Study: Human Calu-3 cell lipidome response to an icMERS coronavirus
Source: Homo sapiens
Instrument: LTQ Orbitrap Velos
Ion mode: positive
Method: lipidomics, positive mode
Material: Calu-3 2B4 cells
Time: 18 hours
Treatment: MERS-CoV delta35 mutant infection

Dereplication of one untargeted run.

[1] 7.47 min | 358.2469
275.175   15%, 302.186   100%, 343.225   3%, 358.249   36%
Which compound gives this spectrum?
C21H32N3O2+; most likely C21H31N3O2 as [M+H]+. No structure assigned.
Peak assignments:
- 275.175 = C16H23N2O2+ (loss of C5H9N)
- 302.186 = C17H24N3O2+ (loss of C4H8)
- 358.249 = precursor

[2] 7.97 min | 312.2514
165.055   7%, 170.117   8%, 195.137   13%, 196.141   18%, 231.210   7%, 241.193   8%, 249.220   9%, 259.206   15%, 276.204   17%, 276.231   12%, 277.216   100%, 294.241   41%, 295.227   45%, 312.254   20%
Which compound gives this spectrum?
Composition C18H34NO3+; not identified further.
Peak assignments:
- 170.117 = C9H16NO2+ (loss of C9H18O)
- 195.137 = C12H19O2+ (loss of C6H15NO)
- 231.210 = C17H27+ (loss of CH7NO3)
- 249.220 = C17H29O+ (loss of CH5NO2)
- 259.206 = C18H27O+ (loss of 2 H2O + NH3)
- 276.231 = C18H30NO+ (loss of 2 H2O)
- 277.216 = C18H29O2+ (loss of H2O + NH3)
- 294.241 = C18H32NO2+ (loss of H2O)
- 295.227 = C18H31O3+ (loss of NH3)
- 312.254 = precursor

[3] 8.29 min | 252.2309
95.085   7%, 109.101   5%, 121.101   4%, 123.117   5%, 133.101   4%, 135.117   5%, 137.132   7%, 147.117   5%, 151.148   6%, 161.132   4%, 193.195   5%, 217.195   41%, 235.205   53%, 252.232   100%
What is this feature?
Composition C16H30NO+; not identified further.
Peak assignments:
- 95.085 = C7H11+ (loss of C9H19NO)
- 109.101 = C8H13+ (loss of C8H17NO)
- 121.101 = C9H13+ (loss of C7H17NO)
- 123.117 = C9H15+ (loss of C7H15NO)
- 133.101 = C10H13+ (loss of C6H17NO)
- 135.117 = C10H15+ (loss of C6H15NO)
- 137.132 = C10H17+ (loss of C6H13NO)
- 151.148 = C11H19+ (loss of C5H11NO)
- 193.195 = C14H25+ (loss of C2H5NO)
- 217.195 = C16H25+ (loss of H2O + NH3)
- 235.205 = C16H27O+ (loss of NH3)
- 252.232 = precursor

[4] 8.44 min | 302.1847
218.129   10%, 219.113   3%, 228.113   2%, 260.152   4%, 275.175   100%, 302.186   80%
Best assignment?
C17H24N3O2+; most likely C17H23N3O2 as [M+H]+. No structure assigned.
Peak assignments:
- 218.129 = C12H16N3O+ (loss of C5H8O)
- 275.175 = C16H23N2O2+ (loss of HCN)
- 302.186 = precursor

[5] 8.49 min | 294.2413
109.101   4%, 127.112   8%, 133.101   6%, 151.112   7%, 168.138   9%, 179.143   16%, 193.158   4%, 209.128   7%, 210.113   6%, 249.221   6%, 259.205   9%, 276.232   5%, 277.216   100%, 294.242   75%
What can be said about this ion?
Composition C18H32NO2+; not identified further.
Peak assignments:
- 109.101 = C8H13+ (loss of C10H19NO2)
- 127.112 = C8H15O+ (loss of C10H17NO)
- 133.101 = C10H13+ (loss of C8H19NO2)
- 151.112 = C10H15O+ (loss of C8H17NO)
- 168.138 = C10H18NO+ (loss of C8H14O)
- 179.143 = C12H19O+ (loss of C6H13NO)
- 249.221 = C17H29O+ (loss of CH3NO)
- 259.205 = C18H27O+ (loss of H2O + NH3)
- 276.232 = C18H30NO+ (loss of H2O)
- 277.216 = C18H29O2+ (loss of NH3)
- 294.242 = precursor

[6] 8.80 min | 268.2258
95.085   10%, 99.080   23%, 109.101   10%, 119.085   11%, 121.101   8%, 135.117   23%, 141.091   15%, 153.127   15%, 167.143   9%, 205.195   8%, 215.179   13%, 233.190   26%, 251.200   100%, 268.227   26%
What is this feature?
Composition C16H30NO2+; not identified further.
Peak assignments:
- 95.085 = C7H11+ (loss of C9H19NO2)
- 99.080 = C6H11O+ (loss of C10H19NO)
- 109.101 = C8H13+ (loss of C8H17NO2)
- 119.085 = C9H11+ (loss of C7H19NO2)
- 121.101 = C9H13+ (loss of C7H17NO2)
- 135.117 = C10H15+ (loss of C6H15NO2)
- 141.091 = C8H13O2+ (loss of C8H17N)
- 153.127 = C10H17O+ (loss of C6H13NO)
- 167.143 = C11H19O+ (loss of C5H11NO)
- 205.195 = C15H25+ (loss of CH5NO2)
- 215.179 = C16H23+ (loss of 2 H2O + NH3)
- 233.190 = C16H25O+ (loss of H2O + NH3)
- 251.200 = C16H27O2+ (loss of NH3)
- 268.227 = precursor

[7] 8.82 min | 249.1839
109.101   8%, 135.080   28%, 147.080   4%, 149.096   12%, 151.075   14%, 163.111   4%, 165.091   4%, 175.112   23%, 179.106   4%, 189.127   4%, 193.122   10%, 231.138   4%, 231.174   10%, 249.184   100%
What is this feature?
Composition C16H25O2+; not identified further.
Peak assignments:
- 109.101 = C8H13+ (loss of C8H12O2)
- 135.080 = C9H11O+ (loss of C7H14O)
- 147.080 = C10H11O+ (loss of C6H14O)
- 149.096 = C10H13O+ (loss of C6H12O)
- 151.075 = C9H11O2+ (loss of C7H14)
- 163.111 = C11H15O+ (loss of C5H10O)
- 165.091 = C10H13O2+ (loss of C6H12)
- 175.112 = C12H15O+ (loss of C4H10O)
- 179.106 = C11H15O2+ (loss of C5H10)
- 189.127 = C13H17O+ (loss of C3H8O)
- 193.122 = C12H17O2+ (loss of C4H8)
- 231.174 = C16H23O+ (loss of H2O)
- 249.184 = precursor

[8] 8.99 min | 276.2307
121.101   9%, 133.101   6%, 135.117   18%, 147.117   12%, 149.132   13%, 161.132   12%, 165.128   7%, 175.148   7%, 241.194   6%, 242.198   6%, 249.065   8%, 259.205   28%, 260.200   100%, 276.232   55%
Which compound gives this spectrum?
Ion formula probably C18H30NO+.
Peak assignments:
- 121.101 = C9H13+ (loss of C9H17NO)
- 133.101 = C10H13+ (loss of C8H17NO)
- 135.117 = C10H15+ (loss of C8H15NO)
- 147.117 = C11H15+ (loss of C7H15NO)
- 149.132 = C11H17+ (loss of C7H13NO)
- 161.132 = C12H17+ (loss of C6H13NO)
- 165.128 = C11H17O+ (loss of C7H13N)
- 175.148 = C13H19+ (loss of C5H11NO)
- 241.194 = C18H25+ (loss of H2O + NH3)
- 259.205 = C18H27O+ (loss of NH3)
- 260.200 = C17H26NO+ (loss of CH4)
- 276.232 = precursor

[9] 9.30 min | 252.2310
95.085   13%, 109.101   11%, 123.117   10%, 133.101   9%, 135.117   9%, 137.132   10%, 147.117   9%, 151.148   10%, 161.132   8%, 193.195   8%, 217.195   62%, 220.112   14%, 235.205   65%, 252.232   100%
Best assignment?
Composition C16H30NO+; not identified further. Likely class: Fatty Acyls.
Peak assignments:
- 95.085 = C7H11+ (loss of C9H19NO)
- 109.101 = C8H13+ (loss of C8H17NO)
- 123.117 = C9H15+ (loss of C7H15NO)
- 133.101 = C10H13+ (loss of C6H17NO)
- 135.117 = C10H15+ (loss of C6H15NO)
- 137.132 = C10H17+ (loss of C6H13NO)
- 151.148 = C11H19+ (loss of C5H11NO)
- 193.195 = C14H25+ (loss of C2H5NO)
- 217.195 = C16H25+ (loss of H2O + NH3)
- 235.205 = C16H27O+ (loss of NH3)
- 252.232 = precursor

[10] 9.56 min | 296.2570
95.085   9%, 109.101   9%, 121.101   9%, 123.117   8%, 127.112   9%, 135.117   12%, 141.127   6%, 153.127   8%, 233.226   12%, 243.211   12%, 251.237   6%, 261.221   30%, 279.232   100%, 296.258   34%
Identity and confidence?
Composition C18H34NO2+; not identified further.
Peak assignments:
- 95.085 = C7H11+
- 109.101 = C8H13+ (loss of C10H21NO2)
- 121.101 = C9H13+ (loss of C9H21NO2)
- 123.117 = C9H15+ (loss of C9H19NO2)
- 127.112 = C8H15O+ (loss of C10H19NO)
- 135.117 = C10H15+ (loss of C8H19NO2)
- 141.127 = C9H17O+ (loss of C9H17NO)
- 153.127 = C10H17O+ (loss of C8H17NO)
- 233.226 = C17H29+ (loss of CH5NO2)
- 243.211 = C18H27+ (loss of 2 H2O + NH3)
- 251.237 = C17H31O+ (loss of CH3NO)
- 261.221 = C18H29O+ (loss of H2O + NH3)
- 279.232 = C18H31O2+ (loss of NH3)
- 296.258 = precursor

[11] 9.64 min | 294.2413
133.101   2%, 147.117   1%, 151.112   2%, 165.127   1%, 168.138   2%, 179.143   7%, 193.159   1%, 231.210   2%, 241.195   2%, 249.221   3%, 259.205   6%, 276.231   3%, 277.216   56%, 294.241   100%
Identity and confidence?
Composition C18H32NO2+; not identified further.
Peak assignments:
- 179.143 = C12H19O+ (loss of C6H13NO)
- 241.195 = C18H25+ (loss of 2 H2O + NH3)
- 249.221 = C17H29O+ (loss of CH3NO)
- 259.205 = C18H27O+ (loss of H2O + NH3)
- 276.231 = C18H30NO+ (loss of H2O)
- 277.216 = C18H29O2+ (loss of NH3)
- 294.241 = precursor

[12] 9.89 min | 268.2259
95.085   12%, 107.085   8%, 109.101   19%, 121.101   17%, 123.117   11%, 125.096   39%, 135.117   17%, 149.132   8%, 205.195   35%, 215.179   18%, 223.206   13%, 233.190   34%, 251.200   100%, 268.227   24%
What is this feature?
Composition C16H30NO2+; not identified further.
Peak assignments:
- 95.085 = C7H11+ (loss of C9H19NO2)
- 107.085 = C8H11+ (loss of C8H19NO2)
- 109.101 = C8H13+ (loss of C8H17NO2)
- 121.101 = C9H13+ (loss of C7H17NO2)
- 123.117 = C9H15+ (loss of C7H15NO2)
- 125.096 = C8H13O+ (loss of C8H17NO)
- 135.117 = C10H15+ (loss of C6H15NO2)
- 149.132 = C11H17+ (loss of C5H13NO2)
- 205.195 = C15H25+ (loss of CH5NO2)
- 215.179 = C16H23+ (loss of 2 H2O + NH3)
- 223.206 = C15H27O+ (loss of CH3NO)
- 233.190 = C16H25O+ (loss of H2O + NH3)
- 251.200 = C16H27O2+ (loss of NH3)
- 268.227 = precursor
